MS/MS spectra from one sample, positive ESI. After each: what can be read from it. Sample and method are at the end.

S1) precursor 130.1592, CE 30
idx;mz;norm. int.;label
1;74.0965;125;C4H12N+ loss of C4H8
2;86.0965;14;
3;88.1123;564;C5H14N+ loss of C3H6
4;130.1592;999;precursor
-> Ion formula C8H20N+; adduct and structure open. Elutes at 735 s.

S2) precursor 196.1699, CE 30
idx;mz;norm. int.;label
1;81.0698;8;C6H9+
2;84.0445;7;C4H6NO+
3;95.0855;9;C7H11+
4;196.1698;999;precursor
-> Ion formula C12H22NO+; adduct and structure open. Elutes at 738 s.

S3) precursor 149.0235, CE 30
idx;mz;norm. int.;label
1;93.0333;22;C6H5O+ loss of C2O2
2;111.0439;11;
3;121.0285;235;C7H5O2+ loss of CO
4;121.0395;49;
5;149.0235;999;precursor
-> Ion formula C8H5O3+; adduct and structure open. Elutes at 735 s.

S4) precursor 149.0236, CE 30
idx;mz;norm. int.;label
1;93.0337;22;C6H5O+ loss of C2O2
2;111.0439;10;
3;121.0285;227;C7H5O2+ loss of CO
4;121.0395;49;
5;149.0235;999;precursor
-> Ion formula C8H5O3+; adduct and structure open. Elutes at 740 s.

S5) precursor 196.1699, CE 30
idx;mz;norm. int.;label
1;81.0699;6;C6H9+
2;84.0445;6;C4H6NO+
3;95.0858;8;C7H11+
4;196.1699;999;precursor
-> Ion formula C12H22NO+; adduct and structure open. Elutes at 740 s.

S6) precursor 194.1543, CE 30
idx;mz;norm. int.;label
1;84.0443;8;C4H6NO+
2;98.0601;13;C5H8NO+ loss of C7H12
3;104.0708;13;
4;194.1541;999;precursor
-> Ion formula C12H20NO+; adduct and structure open. Elutes at 737 s.

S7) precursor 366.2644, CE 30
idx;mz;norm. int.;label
1;88.1122;999;C5H14N+
-> Ion formula C21H36NO4+; adduct and structure open. Elutes at 733 s.
Candidates for C21H32O4 [M+NH4]+, with the chance of each: CC(=O)C1(O)CCC2C3CCC4CC(O)CCC4(C)C3C(=O)CC21C: 0.10 | something else: 0.90

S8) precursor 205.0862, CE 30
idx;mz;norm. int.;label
1;149.0235;999;C8H5O3+ loss of C4H8
-> Ion formula C12H13O3+; adduct and structure open. Elutes at 736 s.

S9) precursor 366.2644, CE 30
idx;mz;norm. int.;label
1;88.1122;999;C5H14N+
-> Ion formula C21H36NO4+; adduct and structure open. Elutes at 738 s.
Candidates for C21H32O4 [M+NH4]+, with the chance of each: CC(=O)C1(O)CCC2C3CCC4CC(O)CCC4(C)C3C(=O)CC21C: 0.11 | something else: 0.89

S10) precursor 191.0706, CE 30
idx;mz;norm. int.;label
1;121.0284;23;
2;149.0235;999;C8H5O3+ loss of C3H6
-> Ion formula C11H11O3+; adduct and structure open. Elutes at 738 s.
Candidates for C11H12O4 [M+H-H2O]+, with the chance of each: 2-propoxycarbonylbenzoic acid, CCCOC(=O)c1ccccc1C(=O)O: 0.40 | something else: 0.60

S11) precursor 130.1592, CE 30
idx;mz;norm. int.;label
1;74.0965;113;C4H12N+ loss of C4H8
2;88.1122;534;C5H14N+ loss of C3H6
3;130.1591;999;precursor
-> Ion formula C8H20N+; adduct and structure open. Elutes at 732 s.

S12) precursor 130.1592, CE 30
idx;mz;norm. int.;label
1;74.0966;100;C4H12N+ loss of C4H8
2;88.1122;519;C5H14N+ loss of C3H6
3;130.1592;999;precursor
-> Ion formula C8H20N+; adduct and structure open. Elutes at 738 s.

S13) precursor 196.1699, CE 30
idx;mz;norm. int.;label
1;81.0699;7;C6H9+
2;84.0446;9;C4H6NO+
3;95.0856;8;C7H11+
4;196.1698;999;precursor
-> Ion formula C12H22NO+; adduct and structure open. Elutes at 735 s.

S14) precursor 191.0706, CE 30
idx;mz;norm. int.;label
1;121.0289;28;
2;149.0235;999;C8H5O3+ loss of C3H6
-> Ion formula C11H11O3+; adduct and structure open. Elutes at 736 s.
Candidates for C11H12O4 [M+H-H2O]+, with the chance of each: 2-propoxycarbonylbenzoic acid, CCCOC(=O)c1ccccc1C(=O)O: 0.30 | something else: 0.70

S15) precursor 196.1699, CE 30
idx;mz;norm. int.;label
1;81.0700;8;C6H9+
2;84.0445;7;C4H6NO+
3;95.0857;8;C7H11+
4;196.1698;999;precursor
-> Ion formula C12H22NO+; adduct and structure open. Elutes at 732 s.

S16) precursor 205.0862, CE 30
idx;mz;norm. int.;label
1;121.0287;23;
2;149.0234;999;C8H5O3+ loss of C4H8
-> Ion formula C12H13O3+; adduct and structure open. Elutes at 733 s.

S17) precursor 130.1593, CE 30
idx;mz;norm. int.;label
1;74.0965;138;C4H12N+ loss of C4H8
2;86.0968;15;
3;88.1123;540;C5H14N+ loss of C3H6
4;130.1592;999;precursor
-> Ion formula C8H20N+; adduct and structure open. Likely class: Organonitrogen compounds. Elutes at 740 s.

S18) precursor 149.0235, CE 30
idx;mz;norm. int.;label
1;93.0335;25;C6H5O+ loss of C2O2
2;111.0440;10;
3;121.0285;224;C7H5O2+ loss of CO
4;121.0396;53;
5;149.0235;999;precursor
-> Ion formula C8H5O3+; adduct and structure open. Elutes at 737 s.

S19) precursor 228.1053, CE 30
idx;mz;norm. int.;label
1;106.0652;56;C7H8N+
2;141.0005;8;C6H5O2S+ loss of C5H13N
3;168.0469;10;
4;170.0636;10;C8H12NOS+ loss of C3H6O
5;185.0505;26;C8H11NO2S+•
6;186.0583;143;C8H12NO2S+ loss of C3H6
7;228.1052;999;precursor
-> Ion C11H18NO2S+; neutral C11H17NO2S, RDBE 4; structure open. Elutes at 735 s.

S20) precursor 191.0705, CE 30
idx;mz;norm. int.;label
1;149.0236;999;C8H5O3+ loss of C3H6
-> Ion formula C11H11O3+; adduct and structure open. Elutes at 733 s.
Candidates for C11H12O4 [M+H-H2O]+, with the chance of each: 2-propoxycarbonylbenzoic acid, CCCOC(=O)c1ccccc1C(=O)O: 0.30 | something else: 0.70

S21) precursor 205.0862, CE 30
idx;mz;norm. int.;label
1;121.0287;21;
2;149.0235;999;C8H5O3+ loss of C4H8
-> Ion formula C12H13O3+; adduct and structure open. Elutes at 739 s.

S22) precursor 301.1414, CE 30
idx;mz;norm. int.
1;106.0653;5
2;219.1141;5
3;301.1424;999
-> Ion formula C16H22NaO4+; adduct and structure open. Another ion of the same compound would help confirm this. Elutes at 739 s.

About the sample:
Species: Arabidopsis thaliana
Mass spectrometer: Thermo Q Exactive HF hybrid Orbitrap
Method: lipidomics, CSH C18, positive mode
Material: plant tissue
Study: Arabidopsis Nit1 knockout metabolomics
